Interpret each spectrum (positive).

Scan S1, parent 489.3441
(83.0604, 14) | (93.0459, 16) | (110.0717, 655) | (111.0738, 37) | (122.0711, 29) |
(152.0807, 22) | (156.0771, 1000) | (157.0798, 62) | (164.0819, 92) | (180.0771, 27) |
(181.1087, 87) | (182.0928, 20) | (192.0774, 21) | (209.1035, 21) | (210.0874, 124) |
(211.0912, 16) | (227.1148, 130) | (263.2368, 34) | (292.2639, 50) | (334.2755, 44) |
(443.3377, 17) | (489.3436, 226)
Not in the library, but it fragments like *NC(Cc1ncc[nH]1)C(=O)O with * = one 18:2 acyl chain offset by +71.0371 = +C3H5NO. Likely C27H44N4O4, observed as [M+H]+. The formula is firmer than the structure. tR 389 s.
Annotated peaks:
- 83.0604 C4H7N2+
- 93.0459 C5H5N2+
- 110.0717 C5H8N3+
- 156.0771 C6H10N3O2+
- 164.0819 C8H10N3O+
- 181.1087 C8H13N4O+
- 227.1148 C9H15N4O3+
- 443.3377 C26H43N4O2+ (CH2O2 lost)
- 489.3436 C27H45N4O4+ precursor

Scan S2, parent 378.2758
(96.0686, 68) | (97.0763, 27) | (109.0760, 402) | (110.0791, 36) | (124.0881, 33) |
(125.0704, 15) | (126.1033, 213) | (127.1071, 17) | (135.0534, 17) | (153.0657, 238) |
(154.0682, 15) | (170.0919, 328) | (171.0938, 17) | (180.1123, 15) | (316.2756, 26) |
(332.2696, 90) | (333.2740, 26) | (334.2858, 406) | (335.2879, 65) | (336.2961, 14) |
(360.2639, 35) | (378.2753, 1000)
C21H36N3O3+; most likely C21H35N3O3 as [M+H]+. No structure assigned. Class: Carboxylic acids and derivatives. tR 346 s.
Annotated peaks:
- 97.0763 C5H9N2+
- 109.0760 C6H9N2+
- 124.0881 C6H10N3+
- 126.1033 C6H12N3+
- 153.0657 C7H9N2O2+
- 170.0919 C7H12N3O2+
- 316.2756 C20H34N3+ (CH2O3 lost)
- 332.2696 C20H34N3O+ (CH2O2 lost)
- 334.2858 C20H36N3O+ (CO2 lost)
- 360.2639 C21H34N3O2+ (H2O lost)
- 378.2753 C21H36N3O3+ precursor

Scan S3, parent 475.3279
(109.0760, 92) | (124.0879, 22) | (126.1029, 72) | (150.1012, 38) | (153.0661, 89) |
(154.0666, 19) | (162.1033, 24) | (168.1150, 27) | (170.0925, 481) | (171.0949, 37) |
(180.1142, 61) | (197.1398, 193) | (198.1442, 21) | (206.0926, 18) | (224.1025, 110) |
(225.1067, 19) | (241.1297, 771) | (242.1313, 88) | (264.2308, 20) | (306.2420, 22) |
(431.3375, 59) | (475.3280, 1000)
Best ion formula, uncertain: C26H43N4O4+. tR 359 s.
Possible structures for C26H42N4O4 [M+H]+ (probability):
- CCCC=CCC=CCCCCCCCC(=O)NCCC(=O)NC(Cc1cncn1C)C(=O)O (in silico) (0.20)
- none of these (0.80)
Annotated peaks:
- 109.0760 C6H9N2+
- 126.1029 C6H12N3+
- 153.0661 C7H9N2O2+
- 170.0925 C7H12N3O2+
- 180.1142 C9H14N3O+
- 197.1398 C9H17N4O+
- 224.1025 C10H14N3O3+
- 241.1297 C10H17N4O3+
- 431.3375 C25H43N4O2+ (CO2 lost)
- 475.3280 C26H43N4O4+ precursor

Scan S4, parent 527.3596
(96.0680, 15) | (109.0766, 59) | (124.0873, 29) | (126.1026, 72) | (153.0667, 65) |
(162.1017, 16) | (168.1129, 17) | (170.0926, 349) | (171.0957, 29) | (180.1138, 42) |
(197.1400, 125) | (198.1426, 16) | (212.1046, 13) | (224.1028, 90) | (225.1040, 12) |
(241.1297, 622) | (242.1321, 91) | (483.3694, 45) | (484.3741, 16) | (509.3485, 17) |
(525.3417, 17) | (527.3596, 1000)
C30H47N4O4+; most likely C30H46N4O4 as [M+H]+. No structure assigned. Class: Peptidomimetics. tR 392 s.
Possible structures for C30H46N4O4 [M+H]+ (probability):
- CCCCCC=CCC=CCC=CCC=CCCCC(=O)NCCC(=O)NC(Cc1cncn1C)C(=O)O (in silico) (0.19)
- none of these (0.81)
Annotated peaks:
- 109.0766 C6H9N2+
- 124.0873 C6H10N3+
- 126.1026 C6H12N3+
- 153.0667 C7H9N2O2+
- 170.0926 C7H12N3O2+
- 180.1138 C9H14N3O+
- 197.1400 C9H17N4O+
- 224.1028 C10H14N3O3+
- 241.1297 C10H17N4O3+
- 483.3694 C29H47N4O2+ (CO2 lost)
- 527.3596 C30H47N4O4+ precursor

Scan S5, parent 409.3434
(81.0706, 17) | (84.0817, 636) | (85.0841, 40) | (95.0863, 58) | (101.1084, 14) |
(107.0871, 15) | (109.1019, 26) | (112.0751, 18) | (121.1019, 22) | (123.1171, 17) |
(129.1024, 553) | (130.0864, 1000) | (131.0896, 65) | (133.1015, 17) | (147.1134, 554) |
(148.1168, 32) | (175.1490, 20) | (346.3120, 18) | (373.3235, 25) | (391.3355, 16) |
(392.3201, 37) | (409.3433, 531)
C24H44N2O3, seen as [M+H]+: FA 18:2 amide of lysine. Class: N-acyl amide. tR 393 s.
Annotated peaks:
- 81.0706 C6H9+
- 84.0817 C5H10N+
- 95.0863 C7H11+
- 101.1084 C5H13N2+
- 109.1019 C8H13+
- 112.0751 C6H10NO+
- 121.1019 C9H13+
- 123.1171 C9H15+
- 129.1024 C6H13N2O+
- 130.0864 C6H12NO2+
- 133.1015 C10H13+
- 147.1134 C6H15N2O2+
- 346.3120 C23H40NO+ (CH5NO2 lost)
- 409.3433 C24H45N2O3+ precursor

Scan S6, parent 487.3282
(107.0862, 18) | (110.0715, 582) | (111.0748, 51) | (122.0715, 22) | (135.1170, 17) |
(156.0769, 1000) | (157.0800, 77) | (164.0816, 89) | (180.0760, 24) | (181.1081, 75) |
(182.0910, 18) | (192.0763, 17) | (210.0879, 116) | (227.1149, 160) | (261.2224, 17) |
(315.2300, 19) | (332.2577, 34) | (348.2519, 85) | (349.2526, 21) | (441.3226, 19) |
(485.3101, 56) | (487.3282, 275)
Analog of *NC(Cc1ncc[nH]1)C(=O)O with * = one 18:3 acyl chain; mass difference +71.0371, +C3H5NO. Formula C27H42N4O4, [M+H]+. The formula is firmer than the structure. tR 374 s.
Annotated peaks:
- 107.0862 C8H11+
- 110.0715 C5H8N3+
- 156.0769 C6H10N3O2+
- 164.0816 C8H10N3O+
- 181.1081 C8H13N4O+
- 210.0879 C9H12N3O3+
- 227.1149 C9H15N4O3+
- 441.3226 C26H41N4O2+ (CH2O2 lost)
- 487.3282 C27H43N4O4+ precursor

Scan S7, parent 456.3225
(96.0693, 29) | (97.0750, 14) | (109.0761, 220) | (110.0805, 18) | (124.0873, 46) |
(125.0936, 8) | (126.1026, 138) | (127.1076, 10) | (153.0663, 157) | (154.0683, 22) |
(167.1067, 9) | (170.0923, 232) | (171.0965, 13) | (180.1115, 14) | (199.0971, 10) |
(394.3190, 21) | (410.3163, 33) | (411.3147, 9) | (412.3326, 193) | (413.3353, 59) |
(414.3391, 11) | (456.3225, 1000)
C27H42N3O3+; most likely C27H41N3O3 as [M+H]+. No structure assigned. tR 399 s.
Annotated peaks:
- 109.0761 C6H9N2+
- 124.0873 C6H10N3+
- 126.1026 C6H12N3+
- 153.0663 C7H9N2O2+
- 167.1067 C10H15O2+
- 170.0923 C7H12N3O2+
- 410.3163 C26H40N3O+ (CH2O2 lost)
- 412.3326 C26H42N3O+ (CO2 lost)
- 456.3225 C27H42N3O3+ precursor

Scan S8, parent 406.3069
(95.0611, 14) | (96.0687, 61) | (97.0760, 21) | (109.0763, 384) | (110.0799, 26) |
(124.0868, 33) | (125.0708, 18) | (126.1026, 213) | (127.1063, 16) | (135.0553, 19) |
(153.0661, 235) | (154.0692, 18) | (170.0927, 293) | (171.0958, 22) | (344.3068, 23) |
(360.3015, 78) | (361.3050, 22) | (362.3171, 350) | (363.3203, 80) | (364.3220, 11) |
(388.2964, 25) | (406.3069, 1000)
C23H40N3O3+; most likely C23H39N3O3 as [M+H]+. No structure assigned. Class: Carboxylic acids and derivatives. tR 382 s.
Annotated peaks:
- 97.0760 C5H9N2+
- 109.0763 C6H9N2+
- 124.0868 C6H10N3+
- 125.0708 C6H9N2O+
- 126.1026 C6H12N3+
- 135.0553 C7H7N2O+
- 153.0661 C7H9N2O2+
- 170.0927 C7H12N3O2+
- 344.3068 C22H38N3+ (CH2O3 lost)
- 360.3015 C22H38N3O+ (CH2O2 lost)
- 362.3171 C22H40N3O+ (CO2 lost)
- 388.2964 C23H38N3O2+ (H2O lost)
- 406.3069 C23H40N3O3+ precursor

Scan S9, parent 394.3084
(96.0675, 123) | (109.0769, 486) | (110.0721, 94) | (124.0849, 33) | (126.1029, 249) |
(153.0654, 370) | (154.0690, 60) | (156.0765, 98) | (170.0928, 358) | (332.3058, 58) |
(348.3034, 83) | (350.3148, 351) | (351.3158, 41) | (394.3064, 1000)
C22H40N3O3+; most likely C22H39N3O3 as [M+H]+. No structure assigned. Class: Carboxylic acids and derivatives. tR 388 s.
Possible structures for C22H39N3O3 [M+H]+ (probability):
- CCCCCCCCCCCCCCC(=O)NC(Cc1cncn1C)C(=O)O (in silico) (0.24)
- none of these (0.76)
Annotated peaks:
- 109.0769 C6H9N2+
- 110.0721 C5H8N3+
- 126.1029 C6H12N3+
- 153.0654 C7H9N2O2+
- 156.0765 C6H10N3O2+
- 170.0928 C7H12N3O2+
- 332.3058 C21H38N3+ (CH2O3 lost)
- 348.3034 C21H38N3O+ (CH2O2 lost)
- 394.3064 C22H40N3O3+ precursor

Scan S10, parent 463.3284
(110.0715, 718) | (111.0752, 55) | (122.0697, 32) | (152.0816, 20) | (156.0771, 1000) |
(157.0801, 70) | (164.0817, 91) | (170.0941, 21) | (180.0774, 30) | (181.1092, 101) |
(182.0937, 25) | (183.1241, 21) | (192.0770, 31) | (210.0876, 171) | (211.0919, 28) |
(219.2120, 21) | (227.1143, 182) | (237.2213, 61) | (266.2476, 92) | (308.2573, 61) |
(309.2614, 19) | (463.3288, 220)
C25H43N4O4+; most likely C25H42N4O4 as [M+H]+. No structure assigned. tR 376 s.
Annotated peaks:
- 110.0715 C5H8N3+
- 156.0771 C6H10N3O2+
- 164.0817 C8H10N3O+
- 181.1092 C8H13N4O+
- 210.0876 C9H12N3O3+
- 227.1143 C9H15N4O3+
- 237.2213 C16H29O+
- 266.2476 C17H32NO+ (C8H11N3O3 lost)
- 463.3288 C25H43N4O4+ precursor

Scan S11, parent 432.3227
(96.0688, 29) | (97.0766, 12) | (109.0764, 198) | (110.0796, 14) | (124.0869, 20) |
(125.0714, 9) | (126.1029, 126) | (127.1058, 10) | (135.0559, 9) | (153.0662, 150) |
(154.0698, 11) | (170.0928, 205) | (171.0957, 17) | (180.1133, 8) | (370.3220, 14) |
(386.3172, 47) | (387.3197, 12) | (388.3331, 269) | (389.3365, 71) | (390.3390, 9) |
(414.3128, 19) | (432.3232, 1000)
C25H42N3O3+; most likely C25H41N3O3 as [M+H]+. No structure assigned. Class: Carboxylic acids and derivatives. tR 394 s.
Annotated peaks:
- 97.0766 C5H9N2+
- 109.0764 C6H9N2+
- 124.0869 C6H10N3+
- 126.1029 C6H12N3+
- 153.0662 C7H9N2O2+
- 170.0928 C7H12N3O2+
- 370.3220 C24H40N3+ (CH2O3 lost)
- 386.3172 C24H40N3O+ (CH2O2 lost)
- 388.3331 C24H42N3O+ (CO2 lost)
- 414.3128 C25H40N3O2+ (H2O lost)
- 432.3232 C25H42N3O3+ precursor

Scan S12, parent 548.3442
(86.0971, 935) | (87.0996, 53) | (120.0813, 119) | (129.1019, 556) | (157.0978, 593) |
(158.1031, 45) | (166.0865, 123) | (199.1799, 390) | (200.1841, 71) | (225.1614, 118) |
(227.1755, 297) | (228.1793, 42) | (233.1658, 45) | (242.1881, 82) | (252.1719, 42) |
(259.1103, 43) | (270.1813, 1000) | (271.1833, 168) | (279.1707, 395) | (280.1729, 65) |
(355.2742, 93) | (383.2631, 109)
C28H46N5O6+; most likely C28H45N5O6 as [M+H]+. No structure assigned. tR 269 s.
Annotated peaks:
- 86.0971 C5H12N+
- 120.0813 C8H10N+
- 129.1019 C6H13N2O+
- 157.0978 C7H13N2O2+
- 166.0865 C9H12NO2+
- 225.1614 C12H21N2O2+
- 227.1755 C12H23N2O2+
- 233.1658 C14H21N2O+
- 252.1719 C13H22N3O2+
- 270.1813 C13H24N3O3+
- 279.1707 C15H23N2O3+
- 355.2742 C23H35N2O+ (C5H11N3O5 lost)

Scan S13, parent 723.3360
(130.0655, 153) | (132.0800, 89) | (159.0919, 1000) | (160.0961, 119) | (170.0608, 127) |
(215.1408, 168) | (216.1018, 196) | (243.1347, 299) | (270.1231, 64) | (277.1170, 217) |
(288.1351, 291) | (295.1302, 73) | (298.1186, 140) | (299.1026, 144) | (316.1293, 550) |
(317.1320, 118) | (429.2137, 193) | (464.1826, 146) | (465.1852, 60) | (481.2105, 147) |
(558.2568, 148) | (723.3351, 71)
C36H47N6O10+; most likely C36H46N6O10 as [M+H]+. No structure assigned. tR 268 s.
Possible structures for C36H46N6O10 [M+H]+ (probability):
- CCC(C)C(N)C(=O)NC(CCC(=O)O)C(=O)NC(Cc1c[nH]c2ccccc12)C(=O)NC(CCC(=O)O)C(=O)NC(Cc1ccccc1)C(=O)O (0.45)
- CC(C)CC(N)C(=O)NC(CCC(=O)O)C(=O)NC(Cc1c[nH]c2ccccc12)C(=O)NC(CCC(=O)O)C(=O)NC(Cc1ccccc1)C(=O)O (in silico) (0.03)
- none of these (0.52)
Annotated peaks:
- 130.0655 C9H8N+
- 159.0919 C10H11N2+
- 170.0608 C11H8NO+
- 216.1018 C13H14NO2+
- 288.1351 C15H18N3O3+
- 298.1186 C16H16N3O3+
- 299.1026 C16H15N2O4+
- 316.1293 C16H18N3O4+
- 464.1826 C25H26N3O6+
- 481.2105 C25H29N4O6+
- 558.2568 C27H36N5O8+ (C9H11NO2 lost)
- 723.3351 C36H47N6O10+ precursor

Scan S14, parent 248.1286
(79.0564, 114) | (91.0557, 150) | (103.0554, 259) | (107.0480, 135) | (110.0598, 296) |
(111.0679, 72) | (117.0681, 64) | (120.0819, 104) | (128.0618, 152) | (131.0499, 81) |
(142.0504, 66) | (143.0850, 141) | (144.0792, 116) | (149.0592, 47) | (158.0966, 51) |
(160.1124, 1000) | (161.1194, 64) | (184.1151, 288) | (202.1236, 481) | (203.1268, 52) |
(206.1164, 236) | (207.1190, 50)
C14H18NO3+; most likely C14H17NO3 as [M+H]+. No structure assigned. Class: Carboxylic acids and derivatives. tR 284 s.
Possible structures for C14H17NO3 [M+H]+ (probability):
- 2-(4-oxopent-2-en-2-ylamino)-3-phenylpropanoic acid, CC(=O)C=C(C)NC(Cc1ccccc1)C(=O)O (0.44)
- none of these (0.56)
Annotated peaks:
- 103.0554 C8H7+ (C6H11NO3 lost)
- 110.0598 C6H8NO+ (C8H10O2 lost)
- 120.0819 C8H10N+ (C6H8O3 lost)
- 128.0618 C10H8+•
- 131.0499 C9H7O+ (C5H11NO2 lost)
- 142.0504 C6H8NO3+ (C8H10 lost)
- 143.0850 C11H11+ (C3H7NO3 lost)
- 149.0592 C9H9O2+ (C5H9NO lost)
- 158.0966 C11H12N+ (C3H6O3 lost)
- 160.1124 C11H14N+ (C3H4O3 lost)
- 202.1236 C13H16NO+ (CH2O2 lost)

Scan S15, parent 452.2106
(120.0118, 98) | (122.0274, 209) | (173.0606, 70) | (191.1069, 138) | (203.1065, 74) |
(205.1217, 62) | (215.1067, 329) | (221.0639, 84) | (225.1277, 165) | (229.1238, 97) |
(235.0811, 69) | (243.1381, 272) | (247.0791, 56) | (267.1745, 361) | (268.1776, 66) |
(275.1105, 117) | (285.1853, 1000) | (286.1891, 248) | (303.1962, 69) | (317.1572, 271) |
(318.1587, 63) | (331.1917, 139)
C23H34NO6S+; most likely C23H33NO6S as [M+H]+. No structure assigned. Class: Prenol lipids. tR 289 s.
Annotated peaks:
- 120.0118 C3H6NO2S+
- 122.0274 C3H8NO2S+
- 173.0606 C11H9O2+
- 191.1069 C12H15O2+
- 203.1065 C13H15O2+
- 215.1067 C14H15O2+
- 221.0639 C12H13O2S+
- 225.1277 C16H17O+
- 229.1238 C15H17O2+
- 243.1381 C16H19O2+
- 247.0791 C14H15O2S+
- 267.1745 C19H23O+ (C4H11NO5S lost)
- 275.1105 C16H19O2S+ (C7H15NO4 lost)
- 285.1853 C19H25O2+ (C4H9NO4S lost)
- 303.1962 C19H27O3+ (C4H7NO3S lost)
- 317.1572 C19H25O2S+ (C4H9NO4 lost)
- 331.1917 C20H27O4+ (C3H7NO2S lost)

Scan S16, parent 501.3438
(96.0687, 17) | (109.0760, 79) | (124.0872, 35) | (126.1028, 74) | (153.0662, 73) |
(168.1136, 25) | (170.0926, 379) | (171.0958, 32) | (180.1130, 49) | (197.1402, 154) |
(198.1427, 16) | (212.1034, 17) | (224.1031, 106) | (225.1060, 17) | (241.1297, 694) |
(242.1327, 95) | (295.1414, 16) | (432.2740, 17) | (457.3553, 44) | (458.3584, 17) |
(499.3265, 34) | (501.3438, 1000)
C28H45N4O4+; most likely C28H44N4O4 as [M+H]+. No structure assigned. Class: Carboxylic acids and derivatives. tR 376 s.
Possible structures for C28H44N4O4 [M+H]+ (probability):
- CCC=CCC=CCC=CCCCCCCCC(=O)NCCC(=O)NC(Cc1cncn1C)C(=O)O (in silico) (0.23)
- none of these (0.77)
Annotated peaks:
- 109.0760 C6H9N2+
- 124.0872 C6H10N3+
- 126.1028 C6H12N3+
- 153.0662 C7H9N2O2+
- 170.0926 C7H12N3O2+
- 180.1130 C9H14N3O+
- 197.1402 C9H17N4O+
- 224.1031 C10H14N3O3+
- 241.1297 C10H17N4O3+
- 457.3553 C27H45N4O2+ (CO2 lost)
- 501.3438 C28H45N4O4+ precursor

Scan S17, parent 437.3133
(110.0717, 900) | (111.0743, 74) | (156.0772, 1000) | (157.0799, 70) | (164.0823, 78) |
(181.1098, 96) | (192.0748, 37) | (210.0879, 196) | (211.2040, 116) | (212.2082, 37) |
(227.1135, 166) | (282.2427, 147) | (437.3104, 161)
C23H41N4O4+; most likely C23H40N4O4 as [M+H]+. No structure assigned. Class: Peptidomimetics. tR 364 s.
Possible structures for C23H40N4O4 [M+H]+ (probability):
- CCCCCCCCCCCCCC(=O)NCCC(=O)NC(Cc1cnc[nH]1)C(=O)O (in silico) (0.22)
- none of these (0.78)
Annotated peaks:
- 110.0717 C5H8N3+
- 156.0772 C6H10N3O2+
- 164.0823 C8H10N3O+
- 210.0879 C9H12N3O3+
- 227.1135 C9H15N4O3+
- 282.2427 C17H32NO2+ (C6H9N3O2 lost)
- 437.3104 C23H41N4O4+ precursor

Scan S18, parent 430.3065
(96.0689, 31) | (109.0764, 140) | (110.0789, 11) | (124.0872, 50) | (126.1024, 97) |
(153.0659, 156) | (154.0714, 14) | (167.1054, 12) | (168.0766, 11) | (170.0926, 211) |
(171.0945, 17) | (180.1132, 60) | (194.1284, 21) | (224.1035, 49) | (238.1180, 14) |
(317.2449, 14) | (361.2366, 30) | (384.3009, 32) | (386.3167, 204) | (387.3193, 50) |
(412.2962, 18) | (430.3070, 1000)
C25H40N3O3+; most likely C25H39N3O3 as [M+H]+. No structure assigned. tR 380 s.
Annotated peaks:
- 109.0764 C6H9N2+
- 124.0872 C6H10N3+
- 126.1024 C6H12N3+
- 153.0659 C7H9N2O2+
- 168.0766 C7H10N3O2+
- 170.0926 C7H12N3O2+
- 180.1132 C9H14N3O+
- 194.1284 C10H16N3O+
- 224.1035 C10H14N3O3+
- 361.2366 C20H31N3O3+•
- 384.3009 C24H38N3O+ (CH2O2 lost)
- 386.3167 C24H40N3O+ (CO2 lost)
- 412.2962 C25H38N3O2+ (H2O lost)
- 430.3070 C25H40N3O3+ precursor

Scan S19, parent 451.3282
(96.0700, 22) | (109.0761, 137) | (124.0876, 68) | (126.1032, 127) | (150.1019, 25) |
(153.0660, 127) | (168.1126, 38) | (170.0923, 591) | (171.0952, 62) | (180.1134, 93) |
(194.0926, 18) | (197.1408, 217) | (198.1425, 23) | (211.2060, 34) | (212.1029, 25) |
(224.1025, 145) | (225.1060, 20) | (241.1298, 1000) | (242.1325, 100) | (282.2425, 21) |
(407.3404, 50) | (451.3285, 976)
C24H43N4O4+; most likely C24H42N4O4 as [M+H]+. No structure assigned. Class: Carboxylic acids and derivatives. tR 366 s.
Possible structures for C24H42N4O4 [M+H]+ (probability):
- CCCCCCCCCCCCCC(=O)NCCC(=O)NC(Cc1cncn1C)C(=O)O (in silico) (0.22)
- none of these (0.78)
Annotated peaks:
- 109.0761 C6H9N2+
- 124.0876 C6H10N3+
- 126.1032 C6H12N3+
- 153.0660 C7H9N2O2+
- 170.0923 C7H12N3O2+
- 180.1134 C9H14N3O+
- 197.1408 C9H17N4O+
- 224.1025 C10H14N3O3+
- 241.1298 C10H17N4O3+
- 407.3404 C23H43N4O2+ (CO2 lost)
- 451.3285 C24H43N4O4+ precursor

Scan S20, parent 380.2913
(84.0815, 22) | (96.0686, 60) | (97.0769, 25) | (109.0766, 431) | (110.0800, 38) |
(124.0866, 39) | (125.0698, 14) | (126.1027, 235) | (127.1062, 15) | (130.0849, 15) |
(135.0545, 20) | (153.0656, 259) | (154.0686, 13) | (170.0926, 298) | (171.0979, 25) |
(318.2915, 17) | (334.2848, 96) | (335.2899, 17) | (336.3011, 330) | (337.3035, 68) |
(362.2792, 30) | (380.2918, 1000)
C21H38N3O3+; most likely C21H37N3O3 as [M+H]+. No structure assigned. Class: Carboxylic acids and derivatives. tR 369 s.
Possible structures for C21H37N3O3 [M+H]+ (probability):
- CCCCCCCCCCCCCC(=O)NC(Cc1cncn1C)C(=O)O (in silico) (0.22)
- none of these (0.78)
Annotated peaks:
- 84.0815 C5H10N+
- 97.0769 C5H9N2+
- 109.0766 C6H9N2+
- 124.0866 C6H10N3+
- 126.1027 C6H12N3+
- 153.0656 C7H9N2O2+
- 170.0926 C7H12N3O2+
- 334.2848 C20H36N3O+ (CH2O2 lost)
- 336.3011 C20H38N3O+ (CO2 lost)
- 380.2918 C21H38N3O3+ precursor

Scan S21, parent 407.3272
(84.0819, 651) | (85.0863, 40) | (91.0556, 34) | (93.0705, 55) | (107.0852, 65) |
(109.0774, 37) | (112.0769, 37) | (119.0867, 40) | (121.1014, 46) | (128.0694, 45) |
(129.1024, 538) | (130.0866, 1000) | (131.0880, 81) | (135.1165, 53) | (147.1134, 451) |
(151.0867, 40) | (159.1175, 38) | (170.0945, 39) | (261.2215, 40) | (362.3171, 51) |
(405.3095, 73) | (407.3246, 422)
C24H43N2O3+; most likely C24H42N2O3 as [M+H]+. No structure assigned. tR 379 s.
Annotated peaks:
- 84.0819 C5H10N+
- 93.0705 C7H9+
- 107.0852 C8H11+
- 119.0867 C9H11+
- 121.1014 C9H13+
- 129.1024 C6H13N2O+
- 130.0866 C6H12NO2+
- 135.1165 C10H15+
- 147.1134 C6H15N2O2+
- 407.3246 C24H43N2O3+ precursor

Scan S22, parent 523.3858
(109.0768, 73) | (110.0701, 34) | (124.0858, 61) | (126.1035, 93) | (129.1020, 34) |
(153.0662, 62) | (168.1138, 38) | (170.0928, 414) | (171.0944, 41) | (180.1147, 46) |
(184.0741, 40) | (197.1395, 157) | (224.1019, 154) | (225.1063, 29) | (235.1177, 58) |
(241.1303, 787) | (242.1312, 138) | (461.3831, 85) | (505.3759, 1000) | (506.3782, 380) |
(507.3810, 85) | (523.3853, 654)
C28H51N4O5+; most likely C28H50N4O5 as [M+H]+. No structure assigned. tR 359 s.
Possible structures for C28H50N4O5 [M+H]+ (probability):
- CCCCCCC(O)CCCCCCCCCCC(=O)NCCC(=O)NC(Cc1cncn1C)C(=O)O (in silico) (0.22)
- none of these (0.78)
Annotated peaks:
- 109.0768 C6H9N2+
- 126.1035 C6H12N3+
- 153.0662 C7H9N2O2+
- 170.0928 C7H12N3O2+
- 197.1395 C9H17N4O+
- 241.1303 C10H17N4O3+
- 505.3759 C28H49N4O4+ (H2O lost)
- 523.3853 C28H51N4O5+ precursor

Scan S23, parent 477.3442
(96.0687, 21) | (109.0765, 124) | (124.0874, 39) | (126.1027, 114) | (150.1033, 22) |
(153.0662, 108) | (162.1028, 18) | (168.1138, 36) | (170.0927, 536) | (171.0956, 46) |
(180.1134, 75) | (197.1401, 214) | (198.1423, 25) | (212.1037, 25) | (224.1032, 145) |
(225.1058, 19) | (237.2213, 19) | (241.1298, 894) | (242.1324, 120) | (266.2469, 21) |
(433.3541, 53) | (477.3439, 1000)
C26H45N4O4+; most likely C26H44N4O4 as [M+H]+. No structure assigned. tR 377 s.
Possible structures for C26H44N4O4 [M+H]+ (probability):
- CCCCCCC=CCCCCCCCC(=O)NCCC(=O)NC(Cc1cncn1C)C(=O)O (in silico) (0.22)
- none of these (0.78)
Annotated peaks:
- 109.0765 C6H9N2+
- 124.0874 C6H10N3+
- 126.1027 C6H12N3+
- 153.0662 C7H9N2O2+
- 168.1138 C8H14N3O+
- 170.0927 C7H12N3O2+
- 180.1134 C9H14N3O+
- 197.1401 C9H17N4O+
- 224.1032 C10H14N3O3+
- 241.1298 C10H17N4O3+
- 433.3541 C25H45N4O2+ (CO2 lost)
- 477.3439 C26H45N4O4+ precursor

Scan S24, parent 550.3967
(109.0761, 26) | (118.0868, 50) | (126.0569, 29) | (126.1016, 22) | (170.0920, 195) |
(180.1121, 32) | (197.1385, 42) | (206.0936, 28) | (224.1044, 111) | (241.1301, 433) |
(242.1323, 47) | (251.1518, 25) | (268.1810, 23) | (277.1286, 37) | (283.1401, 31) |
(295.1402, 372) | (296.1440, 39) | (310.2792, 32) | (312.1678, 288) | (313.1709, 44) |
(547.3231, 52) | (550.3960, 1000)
C29H52N5O5+; most likely C29H51N5O5 as [M+H]+. No structure assigned. Class: Carboxylic acids and derivatives. tR 394 s.
Possible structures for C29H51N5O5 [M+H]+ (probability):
- CCCCCCCCCCCCCCCC(=O)NCCC(=O)NCCC(=O)NC(Cc1cncn1C)C(=O)O (in silico) (0.21)
- none of these (0.79)
Annotated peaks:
- 109.0761 C6H9N2+
- 118.0868 C5H12NO2+
- 170.0920 C7H12N3O2+
- 206.0936 C10H12N3O2+
- 224.1044 C10H14N3O3+
- 241.1301 C10H17N4O3+
- 251.1518 C12H19N4O2+
- 268.1810 C17H22N3+
- 283.1401 C12H19N4O4+
- 295.1402 C13H19N4O4+
- 312.1678 C13H22N5O4+
- 550.3960 C29H52N5O5+ precursor

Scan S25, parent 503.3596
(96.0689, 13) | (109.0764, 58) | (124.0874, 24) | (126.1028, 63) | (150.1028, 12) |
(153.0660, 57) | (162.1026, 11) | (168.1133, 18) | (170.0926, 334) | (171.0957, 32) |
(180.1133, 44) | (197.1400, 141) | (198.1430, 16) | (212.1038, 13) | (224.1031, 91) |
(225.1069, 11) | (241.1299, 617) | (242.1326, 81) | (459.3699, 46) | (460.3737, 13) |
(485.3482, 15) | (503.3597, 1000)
C28H47N4O4+; most likely C28H46N4O4 as [M+H]+. No structure assigned. tR 389 s.
Possible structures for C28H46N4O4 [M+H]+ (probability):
- CCCCCC=CCC=CCCCCCCCC(=O)NCCC(=O)NC(Cc1cncn1C)C(=O)O (in silico) (0.22)
- none of these (0.78)
Annotated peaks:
- 109.0764 C6H9N2+
- 126.1028 C6H12N3+
- 153.0660 C7H9N2O2+
- 170.0926 C7H12N3O2+
- 180.1133 C9H14N3O+
- 197.1400 C9H17N4O+
- 224.1031 C10H14N3O3+
- 241.1299 C10H17N4O3+
- 459.3699 C27H47N4O2+ (CO2 lost)
- 503.3597 C28H47N4O4+ precursor

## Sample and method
Source given for the study: food metagenome
Instrument: maXis
Preparation in this study: Ethanol-water (19:1) extraction using FoodOmics protocol; sulfadimethoxine internal standard; C18 reverse-phase UHPLC; Bruker maXis Impact HD, ESI positive, MS and MS/MS.
This injection: strain: Empire brand, raised without antibiotics; method: C18 RP-UHPLC, positive ESI, maXis Impact; extract: ethanol-water (19:1); material: ground meat
Study: Sytem wide MS class 2018 Food group 1 meat
Repository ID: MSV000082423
